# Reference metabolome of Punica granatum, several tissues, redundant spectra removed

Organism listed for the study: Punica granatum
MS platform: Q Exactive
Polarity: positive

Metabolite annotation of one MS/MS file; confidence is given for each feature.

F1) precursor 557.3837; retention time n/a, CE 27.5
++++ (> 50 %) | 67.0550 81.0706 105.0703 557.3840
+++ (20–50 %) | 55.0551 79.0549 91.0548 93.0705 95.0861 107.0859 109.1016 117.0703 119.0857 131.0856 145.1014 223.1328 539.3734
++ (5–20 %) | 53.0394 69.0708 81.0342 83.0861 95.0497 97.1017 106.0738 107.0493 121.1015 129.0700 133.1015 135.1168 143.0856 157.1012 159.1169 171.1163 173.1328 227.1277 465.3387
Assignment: The ion is C34H53O6+.
Assigned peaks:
- 53.0394: C4H5+
- 55.0551: C4H7+
- 67.0550: C5H7+
- 69.0708: C5H9+
- 79.0549: C6H7+
- 81.0342: C5H5O+
- 81.0706: C6H9+
- 83.0861: C6H11+
- 91.0548: C7H7+
- 93.0705: C7H9+
- 95.0497: C6H7O+
- 95.0861: C7H11+
- 97.1017: C7H13+
- 105.0703: C8H9+
- 107.0493: C7H7O+
- 107.0859: C8H11+
- 109.1016: C8H13+
- 117.0703: C9H9+
- 119.0857: C9H11+
- 121.1015: C9H13+
- 129.0700: C10H9+
- 131.0856: C10H11+
- 133.1015: C10H13+
- 135.1168: C10H15+
- 143.0856: C11H11+
- 145.1014: C11H13+
- 157.1012: C12H13+
- 159.1169: C12H15+
- 171.1163: C13H15+
- 173.1328: C13H17+
- 223.1328: C13H19O3+
- 227.1277: C12H19O4+
- 539.3734: C34H51O5+
- 557.3840: C34H53O6+ (precursor)

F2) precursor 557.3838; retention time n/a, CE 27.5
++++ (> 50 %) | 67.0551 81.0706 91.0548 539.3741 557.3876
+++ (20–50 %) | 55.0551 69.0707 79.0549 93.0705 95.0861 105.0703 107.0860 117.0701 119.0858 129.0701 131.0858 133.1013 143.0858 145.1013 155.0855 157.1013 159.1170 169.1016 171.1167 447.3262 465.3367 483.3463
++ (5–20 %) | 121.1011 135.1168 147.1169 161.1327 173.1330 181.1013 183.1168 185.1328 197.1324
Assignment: The ion is C34H53O6+.
Assigned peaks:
- 55.0551: C4H7+
- 67.0551: C5H7+
- 69.0707: C5H9+
- 79.0549: C6H7+
- 81.0706: C6H9+
- 91.0548: C7H7+
- 93.0705: C7H9+
- 95.0861: C7H11+
- 105.0703: C8H9+
- 107.0860: C8H11+
- 117.0701: C9H9+
- 119.0858: C9H11+
- 121.1011: C9H13+
- 129.0701: C10H9+
- 131.0858: C10H11+
- 133.1013: C10H13+
- 135.1168: C10H15+
- 143.0858: C11H11+
- 145.1013: C11H13+
- 147.1169: C11H15+
- 155.0855: C12H11+
- 157.1013: C12H13+
- 159.1170: C12H15+
- 161.1327: C12H17+
- 169.1016: C13H13+
- 171.1167: C13H15+
- 173.1330: C13H17+
- 181.1013: C14H13+
- 183.1168: C14H15+
- 185.1328: C14H17+
- 197.1324: C15H17+
- 447.3262: C31H43O2+
- 465.3367: C31H45O3+
- 483.3463: C31H47O4+
- 539.3741: C34H51O5+
- 557.3876: C34H53O6+ (precursor)

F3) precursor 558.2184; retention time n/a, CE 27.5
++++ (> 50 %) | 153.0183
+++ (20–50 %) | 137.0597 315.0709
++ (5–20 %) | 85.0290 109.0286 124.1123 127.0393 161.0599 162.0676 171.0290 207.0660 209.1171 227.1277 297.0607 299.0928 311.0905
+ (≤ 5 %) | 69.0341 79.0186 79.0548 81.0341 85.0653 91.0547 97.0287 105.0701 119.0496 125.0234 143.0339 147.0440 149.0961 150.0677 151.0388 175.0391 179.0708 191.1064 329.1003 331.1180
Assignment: The ion is C25H36NO13+.
Assigned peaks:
- 81.0341: C5H5O+
- 85.0290: C4H5O2+
- 97.0287: C5H5O2+
- 109.0286: C6H5O2+
- 127.0393: C6H7O3+
- 137.0597: C8H9O2+
- 143.0339: C6H7O4+
- 147.0440: C9H7O2+
- 151.0388: C8H7O3+
- 153.0183: C7H5O4+
- 161.0599: C10H9O2+
- 171.0290: C7H7O5+
- 207.0660: C11H11O4+
- 209.1171: C12H17O3+
- 227.1277: C12H19O4+
- 297.0607: C13H13O8+
- 299.0928: C17H15O5+
- 315.0709: C13H15O9+
- 331.1180: C18H19O6+

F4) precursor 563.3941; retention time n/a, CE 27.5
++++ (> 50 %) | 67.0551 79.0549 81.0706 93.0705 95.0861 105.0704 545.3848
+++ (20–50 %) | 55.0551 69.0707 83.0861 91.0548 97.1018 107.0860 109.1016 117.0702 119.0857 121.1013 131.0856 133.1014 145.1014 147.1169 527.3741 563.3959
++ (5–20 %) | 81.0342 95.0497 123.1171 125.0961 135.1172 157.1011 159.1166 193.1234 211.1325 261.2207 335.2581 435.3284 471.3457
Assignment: The ion is C33H55O7+.
Assigned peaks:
- 55.0551: C4H7+
- 67.0551: C5H7+
- 69.0707: C5H9+
- 79.0549: C6H7+
- 81.0342: C5H5O+
- 81.0706: C6H9+
- 83.0861: C6H11+
- 91.0548: C7H7+
- 93.0705: C7H9+
- 95.0497: C6H7O+
- 95.0861: C7H11+
- 97.1018: C7H13+
- 105.0704: C8H9+
- 107.0860: C8H11+
- 109.1016: C8H13+
- 117.0702: C9H9+
- 119.0857: C9H11+
- 121.1013: C9H13+
- 123.1171: C9H15+
- 125.0961: C8H13O+
- 131.0856: C10H11+
- 133.1014: C10H13+
- 135.1172: C10H15+
- 145.1014: C11H13+
- 147.1169: C11H15+
- 157.1011: C12H13+
- 159.1166: C12H15+
- 193.1234: C12H17O2+
- 211.1325: C12H19O3+
- 335.2581: C21H35O3+
- 527.3741: C33H51O5+
- 545.3848: C33H53O6+
- 563.3959: C33H55O7+ (precursor)

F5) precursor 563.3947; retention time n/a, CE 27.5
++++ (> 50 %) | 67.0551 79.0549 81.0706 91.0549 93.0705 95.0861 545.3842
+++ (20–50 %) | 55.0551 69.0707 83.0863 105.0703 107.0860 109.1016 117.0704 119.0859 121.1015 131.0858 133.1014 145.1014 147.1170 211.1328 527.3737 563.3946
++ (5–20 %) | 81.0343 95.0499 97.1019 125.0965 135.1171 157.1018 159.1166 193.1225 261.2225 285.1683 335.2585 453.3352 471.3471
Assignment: The ion is C33H55O7+.
Assigned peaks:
- 55.0551: C4H7+
- 67.0551: C5H7+
- 69.0707: C5H9+
- 79.0549: C6H7+
- 81.0343: C5H5O+
- 81.0706: C6H9+
- 83.0863: C6H11+
- 91.0549: C7H7+
- 93.0705: C7H9+
- 95.0499: C6H7O+
- 95.0861: C7H11+
- 97.1019: C7H13+
- 105.0703: C8H9+
- 107.0860: C8H11+
- 109.1016: C8H13+
- 117.0704: C9H9+
- 119.0859: C9H11+
- 121.1015: C9H13+
- 125.0965: C8H13O+
- 131.0858: C10H11+
- 133.1014: C10H13+
- 135.1171: C10H15+
- 145.1014: C11H13+
- 147.1170: C11H15+
- 157.1018: C12H13+
- 159.1166: C12H15+
- 193.1225: C12H17O2+
- 211.1328: C12H19O3+
- 261.2225: C18H29O+
- 335.2585: C21H35O3+
- 471.3471: C30H47O4+
- 527.3737: C33H51O5+
- 545.3842: C33H53O6+
- 563.3946: C33H55O7+ (precursor)

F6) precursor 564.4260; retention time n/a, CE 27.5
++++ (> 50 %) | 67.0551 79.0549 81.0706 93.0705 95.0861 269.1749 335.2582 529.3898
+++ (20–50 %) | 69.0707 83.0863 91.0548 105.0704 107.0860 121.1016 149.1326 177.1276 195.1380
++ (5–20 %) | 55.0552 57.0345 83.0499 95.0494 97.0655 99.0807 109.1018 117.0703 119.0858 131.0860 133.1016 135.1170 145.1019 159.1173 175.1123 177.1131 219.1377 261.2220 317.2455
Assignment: Likely formula C33H54O6 ([M+NH4]+, ion C33H58NO6+).
Assigned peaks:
- 55.0552: C4H7+
- 57.0345: C3H5O+
- 67.0551: C5H7+
- 69.0707: C5H9+
- 79.0549: C6H7+
- 81.0706: C6H9+
- 83.0499: C5H7O+
- 83.0863: C6H11+
- 91.0548: C7H7+
- 93.0705: C7H9+
- 95.0494: C6H7O+
- 95.0861: C7H11+
- 97.0655: C6H9O+
- 99.0807: C6H11O+
- 105.0704: C8H9+
- 107.0860: C8H11+
- 109.1018: C8H13+
- 117.0703: C9H9+
- 119.0858: C9H11+
- 121.1016: C9H13+
- 131.0860: C10H11+
- 133.1016: C10H13+
- 135.1170: C10H15+
- 145.1019: C11H13+
- 149.1326: C11H17+
- 159.1173: C12H15+
- 175.1123: C12H15O+
- 177.1276: C12H17O+
- 195.1380: C12H19O2+
- 219.1377: C14H19O2+
- 261.2220: C18H29O+
- 269.1749: C15H25O4+
- 335.2582: C21H35O3+
- 529.3898: C33H53O5+

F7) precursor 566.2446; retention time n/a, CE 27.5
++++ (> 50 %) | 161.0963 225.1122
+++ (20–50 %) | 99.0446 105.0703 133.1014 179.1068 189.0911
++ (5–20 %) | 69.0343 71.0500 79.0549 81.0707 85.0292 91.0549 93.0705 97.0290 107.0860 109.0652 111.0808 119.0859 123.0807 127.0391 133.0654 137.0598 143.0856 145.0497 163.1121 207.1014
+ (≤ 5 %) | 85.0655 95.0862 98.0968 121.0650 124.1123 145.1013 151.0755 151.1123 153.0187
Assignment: Likely formula C24H36O14 ([M+NH4]+, ion C24H40NO14+).
Assigned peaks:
- 69.0343: C4H5O+
- 71.0500: C4H7O+
- 79.0549: C6H7+
- 81.0707: C6H9+
- 85.0292: C4H5O2+
- 91.0549: C7H7+
- 93.0705: C7H9+
- 95.0862: C7H11+
- 97.0290: C5H5O2+
- 99.0446: C5H7O2+
- 105.0703: C8H9+
- 107.0860: C8H11+
- 109.0652: C7H9O+
- 111.0808: C7H11O+
- 119.0859: C9H11+
- 123.0807: C8H11O+
- 127.0391: C6H7O3+
- 133.0654: C9H9O+
- 133.1014: C10H13+
- 137.0598: C8H9O2+
- 143.0856: C11H11+
- 145.0497: C6H9O4+
- 145.1013: C11H13+
- 151.1123: C10H15O+
- 161.0963: C11H13O+
- 163.1121: C11H15O+
- 179.1068: C11H15O2+
- 189.0911: C12H13O2+
- 207.1014: C12H15O3+
- 225.1122: C12H17O4+

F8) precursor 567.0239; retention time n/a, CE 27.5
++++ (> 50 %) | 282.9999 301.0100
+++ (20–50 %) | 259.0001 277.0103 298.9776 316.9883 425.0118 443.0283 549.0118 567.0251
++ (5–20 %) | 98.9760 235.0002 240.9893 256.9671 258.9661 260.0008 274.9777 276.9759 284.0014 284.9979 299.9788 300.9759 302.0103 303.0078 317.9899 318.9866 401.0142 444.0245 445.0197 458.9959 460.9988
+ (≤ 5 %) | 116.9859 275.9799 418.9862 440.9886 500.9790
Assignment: Formula only (level 4): C19H9ClF2N8O9, [M+H]+.
Assigned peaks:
- 549.0118: C19H8ClF2N8O8+
- 567.0251: C19H10ClF2N8O9+ (precursor)

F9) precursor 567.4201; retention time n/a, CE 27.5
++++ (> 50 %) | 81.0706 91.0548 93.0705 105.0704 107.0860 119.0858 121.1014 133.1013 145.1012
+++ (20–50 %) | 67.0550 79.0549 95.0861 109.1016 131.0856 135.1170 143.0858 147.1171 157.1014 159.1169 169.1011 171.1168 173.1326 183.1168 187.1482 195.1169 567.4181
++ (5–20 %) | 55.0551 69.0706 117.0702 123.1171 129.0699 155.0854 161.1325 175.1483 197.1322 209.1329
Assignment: Likely formula C40H54O2 ([M+H]+, ion C40H55O2+).
Assigned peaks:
- 55.0551: C4H7+
- 67.0550: C5H7+
- 69.0706: C5H9+
- 79.0549: C6H7+
- 81.0706: C6H9+
- 91.0548: C7H7+
- 93.0705: C7H9+
- 95.0861: C7H11+
- 105.0704: C8H9+
- 107.0860: C8H11+
- 109.1016: C8H13+
- 117.0702: C9H9+
- 119.0858: C9H11+
- 121.1014: C9H13+
- 123.1171: C9H15+
- 129.0699: C10H9+
- 131.0856: C10H11+
- 133.1013: C10H13+
- 135.1170: C10H15+
- 143.0858: C11H11+
- 145.1012: C11H13+
- 147.1171: C11H15+
- 155.0854: C12H11+
- 157.1014: C12H13+
- 159.1169: C12H15+
- 161.1325: C12H17+
- 169.1011: C13H13+
- 171.1168: C13H15+
- 173.1326: C13H17+
- 175.1483: C13H19+
- 183.1168: C14H15+
- 187.1482: C14H19+
- 195.1169: C15H15+
- 197.1322: C15H17+
- 209.1329: C16H17+
- 567.4181: C40H55O2+ (precursor)
Structure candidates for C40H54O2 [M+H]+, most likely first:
- Diatoxanthin, CC(C#CC1=C(C)CC(O)CC1(C)C)=CC=CC(C)=CC=CC=C(C)C=CC=C(C)C=CC1=C(C)CC(O)CC1(C)C (0.11)
- none of these (0.89)

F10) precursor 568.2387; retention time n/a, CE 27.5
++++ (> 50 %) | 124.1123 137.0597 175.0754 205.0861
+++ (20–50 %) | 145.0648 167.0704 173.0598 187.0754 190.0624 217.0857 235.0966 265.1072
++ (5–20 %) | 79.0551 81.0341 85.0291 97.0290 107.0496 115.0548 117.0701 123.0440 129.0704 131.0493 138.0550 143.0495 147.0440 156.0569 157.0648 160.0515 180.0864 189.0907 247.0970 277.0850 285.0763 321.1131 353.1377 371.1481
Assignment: The ion is C27H38NO12+.
Assigned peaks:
- 79.0551: C6H7+
- 81.0341: C5H5O+
- 85.0291: C4H5O2+
- 97.0290: C5H5O2+
- 107.0496: C7H7O+
- 115.0548: C9H7+
- 117.0701: C9H9+
- 123.0440: C7H7O2+
- 129.0704: C10H9+
- 131.0493: C9H7O+
- 137.0597: C8H9O2+
- 143.0495: C10H7O+
- 145.0648: C10H9O+
- 147.0440: C9H7O2+
- 157.0648: C11H9O+
- 160.0515: C10H8O2+•
- 167.0704: C9H11O3+
- 173.0598: C11H9O2+
- 175.0754: C11H11O2+
- 180.0864: C6H14NO5+
- 187.0754: C12H11O2+
- 189.0907: C12H13O2+
- 190.0624: C11H10O3+•
- 205.0861: C12H13O3+
- 217.0857: C13H13O3+
- 235.0966: C13H15O4+
- 247.0970: C14H15O4+
- 265.1072: C14H17O5+
- 285.0763: C16H13O5+

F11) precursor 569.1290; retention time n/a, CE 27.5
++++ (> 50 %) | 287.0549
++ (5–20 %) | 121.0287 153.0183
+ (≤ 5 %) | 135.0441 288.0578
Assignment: Ion formula probably C28H25O13+. Class: Flavonoids.
Assigned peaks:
- 121.0287: C7H5O2+
- 153.0183: C7H5O4+
- 287.0549: C15H11O6+

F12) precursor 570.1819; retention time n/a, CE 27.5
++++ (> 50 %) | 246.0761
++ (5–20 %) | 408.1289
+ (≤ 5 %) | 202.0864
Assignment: The ion is C25H32NO14+.
Assigned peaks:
- 246.0761: C13H12NO4+
- 408.1289: C19H22NO9+

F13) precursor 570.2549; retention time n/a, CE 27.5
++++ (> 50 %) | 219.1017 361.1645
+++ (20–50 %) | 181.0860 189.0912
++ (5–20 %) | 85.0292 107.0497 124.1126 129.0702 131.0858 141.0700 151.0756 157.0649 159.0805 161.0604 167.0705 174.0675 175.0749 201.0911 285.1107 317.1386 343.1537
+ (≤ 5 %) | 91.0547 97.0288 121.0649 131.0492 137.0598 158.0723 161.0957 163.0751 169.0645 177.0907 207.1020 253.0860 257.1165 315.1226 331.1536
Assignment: The ion is C27H40NO12+.
Assigned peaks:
- 85.0292: C4H5O2+
- 91.0547: C7H7+
- 107.0497: C7H7O+
- 121.0649: C8H9O+
- 129.0702: C10H9+
- 131.0858: C10H11+
- 137.0598: C8H9O2+
- 141.0700: C11H9+
- 151.0756: C9H11O2+
- 157.0649: C11H9O+
- 159.0805: C11H11O+
- 161.0604: C10H9O2+
- 167.0705: C9H11O3+
- 174.0675: C11H10O2+•
- 175.0749: C11H11O2+
- 181.0860: C10H13O3+
- 189.0912: C12H13O2+
- 201.0911: C13H13O2+
- 219.1017: C13H15O3+
- 317.1386: C18H21O5+
- 343.1537: C20H23O5+
- 361.1645: C20H25O6+

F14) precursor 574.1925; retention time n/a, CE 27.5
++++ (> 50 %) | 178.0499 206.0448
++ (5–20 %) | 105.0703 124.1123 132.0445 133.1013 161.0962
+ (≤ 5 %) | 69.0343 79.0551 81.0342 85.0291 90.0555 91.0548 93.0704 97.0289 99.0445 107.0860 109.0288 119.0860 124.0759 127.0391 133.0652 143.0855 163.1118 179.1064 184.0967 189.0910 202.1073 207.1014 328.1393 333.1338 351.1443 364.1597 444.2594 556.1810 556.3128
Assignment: Formula only (level 4): C28H31NO12, [M+H]+.
Assigned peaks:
- 105.0703: C8H9+
- 124.1123: C8H14N+
- 132.0445: C8H6NO+
- 133.1013: C10H13+
- 161.0962: C11H13O+
- 178.0499: C9H8NO3+
- 189.0910: C12H13O2+
- 206.0448: C10H8NO4+

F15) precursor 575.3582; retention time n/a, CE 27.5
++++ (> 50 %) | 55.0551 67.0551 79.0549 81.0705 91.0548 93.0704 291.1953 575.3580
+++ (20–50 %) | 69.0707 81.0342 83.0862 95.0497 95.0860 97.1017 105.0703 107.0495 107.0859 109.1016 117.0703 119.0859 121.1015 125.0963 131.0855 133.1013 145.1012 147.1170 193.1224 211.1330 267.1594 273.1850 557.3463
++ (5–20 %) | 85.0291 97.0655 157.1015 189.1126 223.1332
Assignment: The ion is C33H51O8+.
Assigned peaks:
- 55.0551: C4H7+
- 67.0551: C5H7+
- 69.0707: C5H9+
- 79.0549: C6H7+
- 81.0342: C5H5O+
- 81.0705: C6H9+
- 83.0862: C6H11+
- 85.0291: C4H5O2+
- 91.0548: C7H7+
- 93.0704: C7H9+
- 95.0497: C6H7O+
- 95.0860: C7H11+
- 97.0655: C6H9O+
- 97.1017: C7H13+
- 105.0703: C8H9+
- 107.0495: C7H7O+
- 107.0859: C8H11+
- 109.1016: C8H13+
- 117.0703: C9H9+
- 119.0859: C9H11+
- 121.1015: C9H13+
- 125.0963: C8H13O+
- 131.0855: C10H11+
- 133.1013: C10H13+
- 145.1012: C11H13+
- 147.1170: C11H15+
- 157.1015: C12H13+
- 189.1126: C9H17O4+
- 193.1224: C12H17O2+
- 211.1330: C12H19O3+
- 223.1332: C13H19O3+
- 267.1594: C15H23O4+
- 273.1850: C18H25O2+
- 291.1953: C18H27O3+
- 575.3580: C33H51O8+ (precursor)

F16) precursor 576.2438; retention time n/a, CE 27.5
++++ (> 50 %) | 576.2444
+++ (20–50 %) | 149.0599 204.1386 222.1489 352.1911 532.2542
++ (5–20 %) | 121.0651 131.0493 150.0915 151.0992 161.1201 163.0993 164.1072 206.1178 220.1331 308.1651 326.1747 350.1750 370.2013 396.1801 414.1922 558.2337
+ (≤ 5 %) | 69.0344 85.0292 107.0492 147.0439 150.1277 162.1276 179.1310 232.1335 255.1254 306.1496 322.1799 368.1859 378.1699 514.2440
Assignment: Likely formula C29H37NO11 ([M+H]+, ion C29H38NO11+).
Assigned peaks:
- 69.0344: C4H5O+
- 85.0292: C4H5O2+
- 107.0492: C7H7O+
- 121.0651: C8H9O+
- 131.0493: C9H7O+
- 147.0439: C9H7O2+
- 149.0599: C9H9O2+
- 150.0915: C9H12NO+
- 150.1277: C10H16N+
- 151.0992: C9H13NO+•
- 161.1201: C11H15N+•
- 162.1276: C11H16N+
- 163.0993: C10H13NO+•
- 164.1072: C10H14NO+
- 179.1310: C11H17NO+•
- 204.1386: C13H18NO+
- 206.1178: C12H16NO2+
- 220.1331: C13H18NO2+
- 222.1489: C13H20NO2+
- 232.1335: C14H18NO2+
- 255.1254: C16H17NO2+•
- 306.1496: C20H20NO2+
- 308.1651: C20H22NO2+
- 322.1799: C21H24NO2+
- 326.1747: C20H24NO3+
- 350.1750: C22H24NO3+
- 352.1911: C22H26NO3+
- 368.1859: C22H26NO4+
- 370.2013: C22H28NO4+
- 378.1699: C23H24NO4+
- 396.1801: C23H26NO5+
- 414.1922: C23H28NO6+
- 514.2440: C28H36NO8+
- 532.2542: C28H38NO9+
- 558.2337: C29H36NO10+
- 576.2444: C29H38NO11+ (precursor)

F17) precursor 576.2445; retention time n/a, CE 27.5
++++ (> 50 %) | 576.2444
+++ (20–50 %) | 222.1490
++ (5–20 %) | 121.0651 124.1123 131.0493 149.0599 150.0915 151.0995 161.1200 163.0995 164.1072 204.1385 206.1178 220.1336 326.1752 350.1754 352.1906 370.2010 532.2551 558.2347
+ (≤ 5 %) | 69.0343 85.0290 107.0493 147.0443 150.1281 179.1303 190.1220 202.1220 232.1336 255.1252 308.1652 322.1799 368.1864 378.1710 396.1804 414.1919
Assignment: The ion is C29H38NO11+.
Assigned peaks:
- 69.0343: C4H5O+
- 85.0290: C4H5O2+
- 107.0493: C7H7O+
- 121.0651: C8H9O+
- 124.1123: C8H14N+
- 131.0493: C9H7O+
- 147.0443: C9H7O2+
- 149.0599: C9H9O2+
- 150.0915: C9H12NO+
- 150.1281: C10H16N+
- 151.0995: C9H13NO+•
- 161.1200: C11H15N+•
- 163.0995: C10H13NO+•
- 164.1072: C10H14NO+
- 179.1303: C11H17NO+•
- 190.1220: C12H16NO+
- 202.1220: C13H16NO+
- 204.1385: C13H18NO+
- 206.1178: C12H16NO2+
- 220.1336: C13H18NO2+
- 222.1490: C13H20NO2+
- 232.1336: C14H18NO2+
- 308.1652: C20H22NO2+
- 322.1799: C21H24NO2+
- 326.1752: C20H24NO3+
- 350.1754: C22H24NO3+
- 352.1906: C22H26NO3+
- 368.1864: C22H26NO4+
- 370.2010: C22H28NO4+
- 378.1710: C23H24NO4+
- 396.1804: C23H26NO5+
- 414.1919: C23H28NO6+
- 532.2551: C28H38NO9+
- 558.2347: C29H36NO10+
- 576.2444: C29H38NO11+ (precursor)

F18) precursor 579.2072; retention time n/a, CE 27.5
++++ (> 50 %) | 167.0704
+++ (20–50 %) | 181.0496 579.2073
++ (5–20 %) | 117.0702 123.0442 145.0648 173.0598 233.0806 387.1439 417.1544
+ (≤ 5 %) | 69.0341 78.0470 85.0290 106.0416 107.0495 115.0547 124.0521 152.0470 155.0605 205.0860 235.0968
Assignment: The ion is C28H35O13+.
Assigned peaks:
- 117.0702: C9H9+
- 123.0442: C7H7O2+
- 145.0648: C10H9O+
- 167.0704: C9H11O3+
- 173.0598: C11H9O2+
- 181.0496: C9H9O4+
- 233.0806: C13H13O4+
- 387.1439: C21H23O7+
- 417.1544: C22H25O8+
- 579.2073: C28H35O13+ (precursor)
